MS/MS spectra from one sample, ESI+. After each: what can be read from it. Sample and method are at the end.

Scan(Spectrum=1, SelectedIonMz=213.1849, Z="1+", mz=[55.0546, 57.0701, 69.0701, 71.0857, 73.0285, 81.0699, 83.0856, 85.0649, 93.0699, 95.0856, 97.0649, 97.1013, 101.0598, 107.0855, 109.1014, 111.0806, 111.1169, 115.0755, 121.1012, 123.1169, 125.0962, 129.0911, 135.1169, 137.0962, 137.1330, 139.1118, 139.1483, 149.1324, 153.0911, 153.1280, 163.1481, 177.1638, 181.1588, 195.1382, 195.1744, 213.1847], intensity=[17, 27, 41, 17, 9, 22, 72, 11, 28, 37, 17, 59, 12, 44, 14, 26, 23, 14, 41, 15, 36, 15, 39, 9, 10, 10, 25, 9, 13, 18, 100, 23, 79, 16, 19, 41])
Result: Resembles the [M+H-H2O]+ spectrum of 12-Hydroxy lauric acid (O=C(O)CCCCCCCCCCCO, m/z 199.1693); the precursor differs by +CH2. That gives C13H25O2+. Likely change: one more CH2 (methylated form or homolog). The scaffold is a hypothesis. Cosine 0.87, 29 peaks. RT = 21.3 min.
Assigned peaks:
  213.1847: precursor
  195.1744: C13H23O+ (H2O lost)
  181.1588: C12H21O+ (CH4O lost)
  177.1638: C13H21+ (2 H2O lost)
  163.1481: C12H19+ (CH6O2 lost)
  153.1280: C10H17O+ (C3H8O lost)
  149.1324: C11H17+ (C2H8O2 lost)
  139.1483: C10H19+ (C3H6O2 lost)
  139.1118: C9H15O+ (C4H10O lost)
  137.1330: C10H17+ (C3H8O2 lost)
  135.1169: C10H15+ (C3H10O2 lost)
  129.0911: C7H13O2+ (C6H12 lost)
  125.0962: C8H13O+ (C5H12O lost)
  123.1169: C9H15+ (C4H10O2 lost)
  115.0755: C6H11O2+ (C7H14 lost)
  111.1169: C8H15+
  111.0806: C7H11O+
  109.1014: C8H13+
  107.0855: C8H11+
  101.0598: C5H9O2+
  97.1013: C7H13+
  97.0649: C6H9O+
  95.0856: C7H11+
  93.0699: C7H9+
  85.0649: C5H9O+
  83.0856: C6H11+
  81.0699: C6H9+
  71.0857: C5H11+
  69.0701: C5H9+
  57.0701: C4H9+
  55.0546: C4H7+

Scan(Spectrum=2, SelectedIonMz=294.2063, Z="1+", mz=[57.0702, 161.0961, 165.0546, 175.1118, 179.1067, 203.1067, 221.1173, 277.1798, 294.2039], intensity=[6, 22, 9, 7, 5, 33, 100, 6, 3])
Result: Ion formula C17H28NO3+; adduct and structure open. Likely class: Benzene and substituted derivatives. Estimated probability 1.00. RT = 21.3 min.
Assigned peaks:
  294.2039: precursor
  277.1798: C17H25O3+ (NH3 lost)
  221.1173: C13H17O3+ (C4H11N lost)
  179.1067: C11H15O2+
  175.1118: C12H15O+
  165.0546: C9H9O3+
  161.0961: C11H13O+
  57.0702: C4H9+

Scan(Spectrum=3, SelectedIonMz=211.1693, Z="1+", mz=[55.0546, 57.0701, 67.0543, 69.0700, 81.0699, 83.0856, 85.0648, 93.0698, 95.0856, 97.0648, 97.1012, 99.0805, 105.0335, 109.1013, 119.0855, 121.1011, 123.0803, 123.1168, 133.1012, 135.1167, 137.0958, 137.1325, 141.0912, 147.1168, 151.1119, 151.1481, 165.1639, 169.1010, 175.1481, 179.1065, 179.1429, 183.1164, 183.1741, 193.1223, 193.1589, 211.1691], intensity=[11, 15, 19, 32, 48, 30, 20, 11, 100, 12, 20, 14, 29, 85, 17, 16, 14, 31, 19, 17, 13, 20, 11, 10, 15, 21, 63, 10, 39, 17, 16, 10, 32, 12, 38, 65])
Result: Ion formula C13H23O2+; adduct and structure open. Estimated probability 1.00. RT = 21.3 min.
Assigned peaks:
  211.1691: precursor
  193.1589: C13H21O+ (H2O lost)
  183.1741: C12H23O+ (CO lost)
  179.1429: C12H19O+ (CH4O lost)
  175.1481: C13H19+ (2 H2O lost)
  165.1639: C12H21+ (CH2O2 lost)
  151.1481: C11H19+ (C2H4O2 lost)
  151.1119: C10H15O+ (C3H8O lost)
  147.1168: C11H15+ (C2H8O2 lost)
  141.0912: C8H13O2+ (C5H10 lost)
  137.1325: C10H17+ (C3H6O2 lost)
  137.0958: C9H13O+ (C4H10O lost)
  135.1167: C10H15+ (C3H8O2 lost)
  133.1012: C10H13+ (C3H10O2 lost)
  123.1168: C9H15+ (C4H8O2 lost)
  123.0803: C8H11O+ (C5H12O lost)
  121.1011: C9H13+ (C4H10O2 lost)
  109.1013: C8H13+
  99.0805: C6H11O+
  97.1012: C7H13+
  97.0648: C6H9O+
  95.0856: C7H11+
  93.0698: C7H9+
  85.0648: C5H9O+
  83.0856: C6H11+
  81.0699: C6H9+
  69.0700: C5H9+
  67.0543: C5H7+
  57.0701: C4H9+
  55.0546: C4H7+

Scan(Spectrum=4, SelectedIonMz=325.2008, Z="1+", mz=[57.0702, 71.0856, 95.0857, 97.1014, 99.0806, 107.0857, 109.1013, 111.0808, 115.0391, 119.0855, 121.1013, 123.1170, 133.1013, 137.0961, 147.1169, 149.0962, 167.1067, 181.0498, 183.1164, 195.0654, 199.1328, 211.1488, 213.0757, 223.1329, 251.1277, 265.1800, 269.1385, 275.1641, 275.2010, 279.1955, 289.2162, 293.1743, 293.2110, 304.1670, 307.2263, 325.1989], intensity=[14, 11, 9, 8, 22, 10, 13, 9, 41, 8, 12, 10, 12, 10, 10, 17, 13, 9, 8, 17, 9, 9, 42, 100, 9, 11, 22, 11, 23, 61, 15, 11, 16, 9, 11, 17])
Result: Ion formula C18H29O5+; adduct and structure open. Estimated probability 0.93. RT = 21.3 min.
Assigned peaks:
  325.1989: precursor
  293.1743: C17H25O4+ (CH4O lost)
  279.1955: C17H27O3+ (CH2O2 lost)
  275.1641: C17H23O3+ (CH6O2 lost)
  269.1385: C14H21O5+ (C4H8 lost)
  265.1800: C16H25O3+ (C2H4O2 lost)
  251.1277: C14H19O4+ (C4H10O lost)
  223.1329: C13H19O3+
  213.0757: C10H13O5+
  211.1488: C16H19+
  199.1328: C11H19O3+
  195.0654: C10H11O4+
  181.0498: C9H9O4+
  167.1067: C10H15O2+
  149.0962: C10H13O+
  147.1169: C11H15+
  137.0961: C9H13O+
  133.1013: C10H13+
  123.1170: C9H15+
  121.1013: C9H13+
  119.0855: C9H11+
  115.0391: C5H7O3+
  111.0808: C7H11O+
  109.1013: C8H13+
  107.0857: C8H11+
  99.0806: C6H11O+
  97.1014: C7H13+
  95.0857: C7H11+
  71.0856: C5H11+
  57.0702: C4H9+

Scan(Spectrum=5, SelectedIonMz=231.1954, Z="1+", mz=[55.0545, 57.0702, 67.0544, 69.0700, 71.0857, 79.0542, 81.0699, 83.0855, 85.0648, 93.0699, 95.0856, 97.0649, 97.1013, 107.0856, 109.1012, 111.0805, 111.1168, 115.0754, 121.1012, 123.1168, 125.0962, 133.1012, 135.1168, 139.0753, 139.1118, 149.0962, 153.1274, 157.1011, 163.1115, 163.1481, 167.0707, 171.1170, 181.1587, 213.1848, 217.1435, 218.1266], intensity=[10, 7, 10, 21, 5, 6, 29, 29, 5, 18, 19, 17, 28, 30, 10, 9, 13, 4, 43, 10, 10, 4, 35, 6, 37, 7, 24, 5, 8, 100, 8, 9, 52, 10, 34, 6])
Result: Level 3: related to the [M+H]+ ion of 12-Hydroxy lauric acid, O=C(O)CCCCCCCCCCCO, with +CH2 (+14.0157 Da). So [M+H]+ of C13H26O3. Suggests one more CH2 (methylated form or homolog). The link is tentative. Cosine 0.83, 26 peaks. RT = 21.4 min.
Assigned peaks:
  213.1848: C13H25O2+ (H2O lost)
  181.1587: C12H21O+ (CH6O2 lost)
  163.1481: C12H19+ (CH8O3 lost)
  153.1274: C10H17O+ (C3H10O2 lost)
  135.1168: C10H15+ (C3H12O3 lost)
  125.0962: C8H13O+
  123.1168: C9H15+
  121.1012: C9H13+
  115.0754: C6H11O2+
  111.1168: C8H15+
  111.0805: C7H11O+
  109.1012: C8H13+
  107.0856: C8H11+
  97.1013: C7H13+
  97.0649: C6H9O+
  95.0856: C7H11+
  93.0699: C7H9+
  85.0648: C5H9O+
  83.0855: C6H11+
  81.0699: C6H9+
  79.0542: C6H7+
  71.0857: C5H11+
  69.0700: C5H9+
  67.0544: C5H7+
  57.0702: C4H9+
  55.0545: C4H7+

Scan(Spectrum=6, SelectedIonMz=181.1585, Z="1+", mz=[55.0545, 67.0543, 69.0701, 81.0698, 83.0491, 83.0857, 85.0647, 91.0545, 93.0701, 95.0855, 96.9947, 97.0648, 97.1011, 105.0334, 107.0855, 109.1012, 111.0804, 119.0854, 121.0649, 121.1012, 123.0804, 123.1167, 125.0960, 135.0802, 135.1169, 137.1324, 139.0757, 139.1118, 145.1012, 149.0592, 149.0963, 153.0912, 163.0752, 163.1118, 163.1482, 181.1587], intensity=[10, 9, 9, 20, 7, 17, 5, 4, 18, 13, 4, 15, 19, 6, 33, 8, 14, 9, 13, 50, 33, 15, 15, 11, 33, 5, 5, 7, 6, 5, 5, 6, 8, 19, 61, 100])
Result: Ion formula C12H21O+; adduct and structure open. Estimated probability 1.00. Co-elutes with scan 5, which gives this ion as a fragment: possibly formed in the source. RT = 21.4 min.
Assigned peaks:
  181.1587: precursor
  163.1482: C12H19+ (H2O lost)
  139.1118: C9H15O+ (C3H6 lost)
  137.1324: C10H17+ (C2H4O lost)
  135.1169: C10H15+ (C2H6O lost)
  125.0960: C8H13O+ (C4H8 lost)
  123.1167: C9H15+ (C3H6O lost)
  123.0804: C8H11O+ (C4H10 lost)
  121.1012: C9H13+ (C3H8O lost)
  119.0854: C9H11+ (C3H10O lost)
  111.0804: C7H11O+ (C5H10 lost)
  109.1012: C8H13+ (C4H8O lost)
  107.0855: C8H11+ (C4H10O lost)
  97.1011: C7H13+ (C5H8O lost)
  97.0648: C6H9O+ (C6H12 lost)
  95.0855: C7H11+ (C5H10O lost)
  93.0701: C7H9+ (C5H12O lost)
  91.0545: C7H7+ (C5H14O lost)
  85.0647: C5H9O+ (C7H12 lost)
  83.0857: C6H11+ (C6H10O lost)
  83.0491: C5H7O+ (C7H14 lost)
  81.0698: C6H9+
  69.0701: C5H9+
  67.0543: C5H7+
  55.0545: C4H7+

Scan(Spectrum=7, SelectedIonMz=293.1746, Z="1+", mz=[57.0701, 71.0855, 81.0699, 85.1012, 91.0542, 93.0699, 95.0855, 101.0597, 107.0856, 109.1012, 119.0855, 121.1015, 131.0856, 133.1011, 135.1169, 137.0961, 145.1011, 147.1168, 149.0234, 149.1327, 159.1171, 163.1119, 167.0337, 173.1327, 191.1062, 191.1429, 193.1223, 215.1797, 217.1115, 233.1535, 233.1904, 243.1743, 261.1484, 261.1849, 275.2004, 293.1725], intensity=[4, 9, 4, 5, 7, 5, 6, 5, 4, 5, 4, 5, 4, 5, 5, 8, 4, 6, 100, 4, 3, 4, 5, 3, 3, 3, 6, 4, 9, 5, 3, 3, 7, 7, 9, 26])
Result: Ion C17H25O4+, likely [M+H]+ of C17H24O4; structure open. Likely class: Benzene and substituted derivatives. Estimated probability 0.93. RT = 21.4 min.
Ranked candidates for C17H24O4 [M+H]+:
  0.15 monoisononyl phthalate, CC(C)CCCCCCOC(=O)c1ccccc1C(=O)O
  0.06 2-nonoxycarbonylbenzoic acid, CCCCCCCCCOC(=O)c1ccccc1C(=O)O
  0.79 something else
Assigned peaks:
  293.1725: precursor
  261.1484: C16H21O3+ (CH4O lost)
  233.1535: C15H21O2+ (C2H4O2 lost)
  215.1797: C16H23+ (CH2O4 lost)
  193.1223: C12H17O2+
  167.0337: C8H7O4+
  149.0234: C8H5O3+
  147.1168: C11H15+
  137.0961: C9H13O+
  135.1169: C10H15+
  133.1011: C10H13+
  121.1015: C9H13+
  109.1012: C8H13+
  101.0597: C5H9O2+
  95.0855: C7H11+
  93.0699: C7H9+
  91.0542: C7H7+
  85.1012: C6H13+
  71.0855: C5H11+

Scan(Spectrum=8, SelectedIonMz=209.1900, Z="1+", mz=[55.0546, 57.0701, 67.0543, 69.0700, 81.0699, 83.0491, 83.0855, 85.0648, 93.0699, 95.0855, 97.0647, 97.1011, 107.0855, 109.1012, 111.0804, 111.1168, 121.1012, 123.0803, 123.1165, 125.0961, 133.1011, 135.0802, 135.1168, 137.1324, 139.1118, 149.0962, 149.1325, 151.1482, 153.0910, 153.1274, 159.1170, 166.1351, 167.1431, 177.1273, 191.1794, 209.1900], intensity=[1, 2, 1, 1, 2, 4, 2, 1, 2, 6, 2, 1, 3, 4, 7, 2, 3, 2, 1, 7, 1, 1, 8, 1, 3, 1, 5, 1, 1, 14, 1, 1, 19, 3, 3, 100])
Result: Ion formula C14H25O+; adduct and structure open. Estimated probability 1.00. RT = 21.4 min.
Assigned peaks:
  209.1900: precursor
  191.1794: C14H23+ (H2O lost)
  167.1431: C11H19O+ (C3H6 lost)
  153.1274: C10H17O+ (C4H8 lost)
  151.1482: C11H19+ (C3H6O lost)
  149.1325: C11H17+ (C3H8O lost)
  139.1118: C9H15O+ (C5H10 lost)
  135.1168: C10H15+ (C4H10O lost)
  125.0961: C8H13O+ (C6H12 lost)
  123.1165: C9H15+ (C5H10O lost)
  123.0803: C8H11O+ (C6H14 lost)
  121.1012: C9H13+ (C5H12O lost)
  111.1168: C8H15+ (C6H10O lost)
  111.0804: C7H11O+ (C7H14 lost)
  109.1012: C8H13+
  107.0855: C8H11+
  97.1011: C7H13+
  97.0647: C6H9O+
  95.0855: C7H11+
  93.0699: C7H9+
  85.0648: C5H9O+
  83.0855: C6H11+
  83.0491: C5H7O+
  81.0699: C6H9+
  69.0700: C5H9+
  57.0701: C4H9+
  55.0546: C4H7+

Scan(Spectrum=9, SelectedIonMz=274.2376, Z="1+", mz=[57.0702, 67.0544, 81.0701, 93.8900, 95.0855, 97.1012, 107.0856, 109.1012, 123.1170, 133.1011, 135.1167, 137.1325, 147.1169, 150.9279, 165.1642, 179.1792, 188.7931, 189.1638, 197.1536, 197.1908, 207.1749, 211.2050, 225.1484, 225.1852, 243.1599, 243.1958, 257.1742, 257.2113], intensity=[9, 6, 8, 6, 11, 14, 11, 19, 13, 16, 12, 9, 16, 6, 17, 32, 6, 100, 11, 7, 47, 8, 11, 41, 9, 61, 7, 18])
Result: Ion formula C15H32NO3+; adduct and structure open. Likely class: Fatty Acyls. Estimated probability 1.00. RT = 21.4 min.
Assigned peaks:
  257.2113: C15H29O3+ (NH3 lost)
  243.1958: C14H27O3+ (CH5N lost)
  225.1852: C14H25O2+ (CH7NO lost)
  211.2050: C14H27O+ (CH5NO2 lost)
  207.1749: C14H23O+ (CH9NO2 lost)
  197.1908: C13H25O+ (C2H7NO2 lost)
  197.1536: C12H21O2+ (C3H11NO lost)
  189.1638: C14H21+ (CH11NO3 lost)
  179.1792: C13H23+ (C2H9NO3 lost)
  165.1642: C12H21+
  147.1169: C11H15+
  137.1325: C10H17+
  135.1167: C10H15+
  133.1011: C10H13+
  123.1170: C9H15+
  109.1012: C8H13+
  107.0856: C8H11+
  97.1012: C7H13+
  95.0855: C7H11+
  81.0701: C6H9+
  67.0544: C5H7+
  57.0702: C4H9+

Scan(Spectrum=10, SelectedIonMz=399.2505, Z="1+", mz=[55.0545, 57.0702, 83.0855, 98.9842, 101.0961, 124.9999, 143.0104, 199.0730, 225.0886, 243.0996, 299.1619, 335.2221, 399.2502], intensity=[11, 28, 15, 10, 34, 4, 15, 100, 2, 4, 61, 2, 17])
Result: Tri(butoxyethyl)phosphate, CCCCOCCOP(=O)(OCCOCCCC)OCCOCCCC; C18H39O7P, [M+H]+. No standard was run. Likely class: Organic phosphoric acids and derivatives. Estimated probability 0.97. RT = 21.5 min.
Ranked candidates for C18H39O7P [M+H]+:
  0.97 Tri(butoxyethyl)phosphate, CCCCOCCOP(=O)(OCCOCCCC)OCCOCCCC
  0.03 something else
Assigned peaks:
  399.2502: precursor
  299.1619: C12H28O6P+ (*OP(=O)(OCCOCCCC)OCCOCCCC)
  199.0730: C6H16O5P+
  143.0104: C2H8O5P+
  101.0961: C6H13O+ (*CCOCCCC)
  98.9842: H4O4P+
  83.0855: C6H11+
  57.0702: C4H9+ (*CCCC)
  55.0545: C4H7+

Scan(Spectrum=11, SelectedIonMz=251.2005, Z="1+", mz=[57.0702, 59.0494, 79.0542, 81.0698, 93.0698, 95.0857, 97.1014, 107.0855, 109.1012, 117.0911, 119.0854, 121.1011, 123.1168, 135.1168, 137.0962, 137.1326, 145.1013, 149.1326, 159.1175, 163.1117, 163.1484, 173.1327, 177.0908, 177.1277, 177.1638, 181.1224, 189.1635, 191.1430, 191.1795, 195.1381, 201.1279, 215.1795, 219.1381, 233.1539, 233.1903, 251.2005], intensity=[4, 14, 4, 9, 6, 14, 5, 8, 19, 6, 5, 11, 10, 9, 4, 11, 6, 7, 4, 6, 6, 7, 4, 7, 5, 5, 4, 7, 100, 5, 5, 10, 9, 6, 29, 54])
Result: Ion C16H27O2+, likely [M+H]+ of C16H26O2; structure open. Estimated probability 0.99. RT = 21.6 min.
Assigned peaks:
  251.2005: precursor
  233.1903: C16H25O+ (H2O lost)
  215.1795: C16H23+ (2 H2O lost)
  195.1381: C12H19O2+ (C4H8 lost)
  191.1795: C14H23+ (C2H4O2 lost)
  191.1430: C13H19O+ (C3H8O lost)
  181.1224: C11H17O2+ (C5H10 lost)
  177.1638: C13H21+ (C3H6O2 lost)
  177.1277: C12H17O+ (C4H10O lost)
  173.1327: C13H17+ (C3H10O2 lost)
  163.1484: C12H19+ (C4H8O2 lost)
  163.1117: C11H15O+ (C5H12O lost)
  149.1326: C11H17+
  137.1326: C10H17+
  137.0962: C9H13O+
  135.1168: C10H15+
  123.1168: C9H15+
  121.1011: C9H13+
  119.0854: C9H11+
  117.0911: C6H13O2+
  109.1012: C8H13+
  107.0855: C8H11+
  97.1014: C7H13+
  95.0857: C7H11+
  93.0698: C7H9+
  81.0698: C6H9+
  59.0494: C3H7O+

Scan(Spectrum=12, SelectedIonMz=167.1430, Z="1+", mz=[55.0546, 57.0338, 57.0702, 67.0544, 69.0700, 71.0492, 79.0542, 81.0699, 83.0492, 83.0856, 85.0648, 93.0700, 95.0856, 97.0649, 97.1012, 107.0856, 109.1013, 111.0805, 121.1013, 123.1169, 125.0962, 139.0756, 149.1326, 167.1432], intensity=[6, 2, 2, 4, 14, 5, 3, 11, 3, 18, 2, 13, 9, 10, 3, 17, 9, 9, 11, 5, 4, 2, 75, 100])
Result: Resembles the [M+H-2H2O]+ spectrum of 12-Hydroxy lauric acid (O=C(O)CCCCCCCCCCCO, m/z 181.1587); the precursor differs by -CH2. That gives C11H19O+. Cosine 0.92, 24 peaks. RT = 21.6 min.
Assigned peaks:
  167.1432: precursor
  149.1326: C11H17+ (H2O lost)
  125.0962: C8H13O+ (C3H6 lost)
  123.1169: C9H15+ (C2H4O lost)
  121.1013: C9H13+ (C2H6O lost)
  111.0805: C7H11O+ (C4H8 lost)
  109.1013: C8H13+ (C3H6O lost)
  107.0856: C8H11+ (C3H8O lost)
  97.1012: C7H13+ (C4H6O lost)
  97.0649: C6H9O+ (C5H10 lost)
  95.0856: C7H11+ (C4H8O lost)
  93.0700: C7H9+ (C4H10O lost)
  85.0648: C5H9O+ (C6H10 lost)
  83.0856: C6H11+ (C5H8O lost)
  83.0492: C5H7O+ (C6H12 lost)
  81.0699: C6H9+ (C5H10O lost)
  79.0542: C6H7+ (C5H12O lost)
  71.0492: C4H7O+ (C7H12 lost)
  69.0700: C5H9+ (C6H10O lost)
  67.0544: C5H7+
  57.0702: C4H9+
  57.0338: C3H5O+
  55.0546: C4H7+

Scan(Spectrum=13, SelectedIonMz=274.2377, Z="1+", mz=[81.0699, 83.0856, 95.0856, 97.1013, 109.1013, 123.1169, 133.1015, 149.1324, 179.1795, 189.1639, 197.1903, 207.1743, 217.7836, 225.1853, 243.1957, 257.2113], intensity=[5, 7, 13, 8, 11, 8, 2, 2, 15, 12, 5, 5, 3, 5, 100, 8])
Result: Ion C15H32NO3+, likely [M+NH4]+ of C15H28O3; structure open. Likely class: Fatty Acyls. Estimated probability 0.99. RT = 21.8 min.
Assigned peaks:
  257.2113: C15H29O3+ (NH3 lost)
  243.1957: C14H27O3+ (CH5N lost)
  225.1853: C14H25O2+ (CH7NO lost)
  207.1743: C14H23O+ (CH9NO2 lost)
  197.1903: C13H25O+ (C2H7NO2 lost)
  189.1639: C14H21+ (CH11NO3 lost)
  179.1795: C13H23+ (C2H9NO3 lost)
  123.1169: C9H15+
  109.1013: C8H13+
  97.1013: C7H13+
  95.0856: C7H11+
  83.0856: C6H11+
  81.0699: C6H9+

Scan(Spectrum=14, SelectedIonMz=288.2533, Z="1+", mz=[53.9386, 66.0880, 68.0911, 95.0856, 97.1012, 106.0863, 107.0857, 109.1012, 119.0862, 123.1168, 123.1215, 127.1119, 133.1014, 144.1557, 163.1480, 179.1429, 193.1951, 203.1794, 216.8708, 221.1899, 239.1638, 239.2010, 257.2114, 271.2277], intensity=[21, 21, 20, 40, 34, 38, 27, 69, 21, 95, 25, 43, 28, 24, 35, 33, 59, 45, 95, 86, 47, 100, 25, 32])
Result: Ion formula C16H34NO3+; adduct and structure open. Likely class: Fatty Acyls. Estimated probability 1.00. RT = 21.8 min.
Assigned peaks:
  271.2277: C16H31O3+ (NH3 lost)
  257.2114: C15H29O3+ (CH5N lost)
  239.2010: C15H27O2+ (CH7NO lost)
  221.1899: C15H25O+ (CH9NO2 lost)
  203.1794: C15H23+ (CH11NO3 lost)
  193.1951: C14H25+ (C2H9NO3 lost)
  133.1014: C10H13+
  127.1119: C8H15O+
  123.1168: C9H15+
  119.0862: C9H11+
  109.1012: C8H13+
  107.0857: C8H11+
  97.1012: C7H13+
  95.0856: C7H11+

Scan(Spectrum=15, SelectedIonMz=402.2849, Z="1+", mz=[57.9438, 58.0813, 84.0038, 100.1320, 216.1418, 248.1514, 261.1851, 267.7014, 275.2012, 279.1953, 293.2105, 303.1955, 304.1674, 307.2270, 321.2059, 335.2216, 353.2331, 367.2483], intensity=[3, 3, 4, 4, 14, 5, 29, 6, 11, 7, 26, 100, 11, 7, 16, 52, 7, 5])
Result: Ion C21H40NO6+, likely [M+NH4]+ of C21H36O6; structure open. Estimated probability 0.96. RT = 21.9 min.
Assigned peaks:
  367.2483: C21H35O5+ (H2O + NH3 lost)
  353.2331: C20H33O5+ (CH7NO lost)
  335.2216: C20H31O4+ (CH9NO2 lost)
  321.2059: C19H29O4+ (C2H11NO2 lost)
  307.2270: C19H31O3+ (C2H9NO3 lost)
  303.1955: C19H27O3+ (C2H13NO3 lost)
  293.2105: C18H29O3+
  275.2012: C18H27O2+

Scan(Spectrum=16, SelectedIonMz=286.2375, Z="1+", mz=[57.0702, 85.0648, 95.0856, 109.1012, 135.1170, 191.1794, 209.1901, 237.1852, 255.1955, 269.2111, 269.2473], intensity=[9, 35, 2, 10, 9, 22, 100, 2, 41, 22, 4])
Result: Ion formula C16H32NO3+; adduct and structure open. Estimated probability 1.00. RT = 21.9 min.
Assigned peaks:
  269.2111: C16H29O3+ (NH3 lost)
  255.1955: C15H27O3+ (CH5N lost)
  209.1901: C14H25O+ (C2H7NO2 lost)
  191.1794: C14H23+ (C2H9NO3 lost)
  135.1170: C10H15+
  109.1012: C8H13+
  85.0648: C5H9O+
  57.0702: C4H9+

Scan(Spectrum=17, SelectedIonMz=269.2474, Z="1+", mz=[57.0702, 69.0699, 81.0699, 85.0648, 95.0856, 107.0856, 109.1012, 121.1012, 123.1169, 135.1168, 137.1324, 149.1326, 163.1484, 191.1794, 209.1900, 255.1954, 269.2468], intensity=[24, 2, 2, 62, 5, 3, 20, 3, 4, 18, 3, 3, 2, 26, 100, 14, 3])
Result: Ion formula C17H33O2+; adduct and structure open. Estimated probability 0.99. RT = 21.9 min.
Assigned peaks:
  269.2468: precursor
  209.1900: C14H25O+ (C3H8O lost)
  191.1794: C14H23+ (C3H10O2 lost)
  135.1168: C10H15+
  109.1012: C8H13+
  95.0856: C7H11+
  85.0648: C5H9O+
  57.0702: C4H9+

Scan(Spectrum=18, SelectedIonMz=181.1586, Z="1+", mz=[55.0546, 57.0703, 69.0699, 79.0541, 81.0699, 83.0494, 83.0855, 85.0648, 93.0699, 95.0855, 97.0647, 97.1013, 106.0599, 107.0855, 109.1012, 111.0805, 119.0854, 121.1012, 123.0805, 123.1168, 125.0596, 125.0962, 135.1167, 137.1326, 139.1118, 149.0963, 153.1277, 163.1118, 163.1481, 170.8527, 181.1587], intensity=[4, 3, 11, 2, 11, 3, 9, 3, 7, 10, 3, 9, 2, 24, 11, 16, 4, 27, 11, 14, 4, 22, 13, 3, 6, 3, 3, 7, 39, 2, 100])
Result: Ion formula C12H21O+; adduct and structure open. Estimated probability 1.00. RT = 22.0 min.
Assigned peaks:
  181.1587: precursor
  163.1481: C12H19+ (H2O lost)
  153.1277: C10H17O+ (C2H4 lost)
  139.1118: C9H15O+ (C3H6 lost)
  137.1326: C10H17+ (C2H4O lost)
  135.1167: C10H15+ (C2H6O lost)
  125.0962: C8H13O+ (C4H8 lost)
  123.1168: C9H15+ (C3H6O lost)
  123.0805: C8H11O+ (C4H10 lost)
  121.1012: C9H13+ (C3H8O lost)
  119.0854: C9H11+ (C3H10O lost)
  111.0805: C7H11O+ (C5H10 lost)
  109.1012: C8H13+ (C4H8O lost)
  107.0855: C8H11+ (C4H10O lost)
  97.1013: C7H13+ (C5H8O lost)
  97.0647: C6H9O+ (C6H12 lost)
  95.0855: C7H11+ (C5H10O lost)
  93.0699: C7H9+ (C5H12O lost)
  85.0648: C5H9O+ (C7H12 lost)
  83.0855: C6H11+ (C6H10O lost)
  83.0494: C5H7O+ (C7H14 lost)
  81.0699: C6H9+
  79.0541: C6H7+
  69.0699: C5H9+
  57.0703: C4H9+
  55.0546: C4H7+

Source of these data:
Listed for the study as a whole: Synechococcus, environmental samples
Acquired on: Q Exactive HF
Preparation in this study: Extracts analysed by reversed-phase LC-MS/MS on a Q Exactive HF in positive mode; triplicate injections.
Method: positive mode LC-MS/MS, Q Exactive HF
Dataset: DOM Interlab-LCMS 2021 - Lab24
Accession: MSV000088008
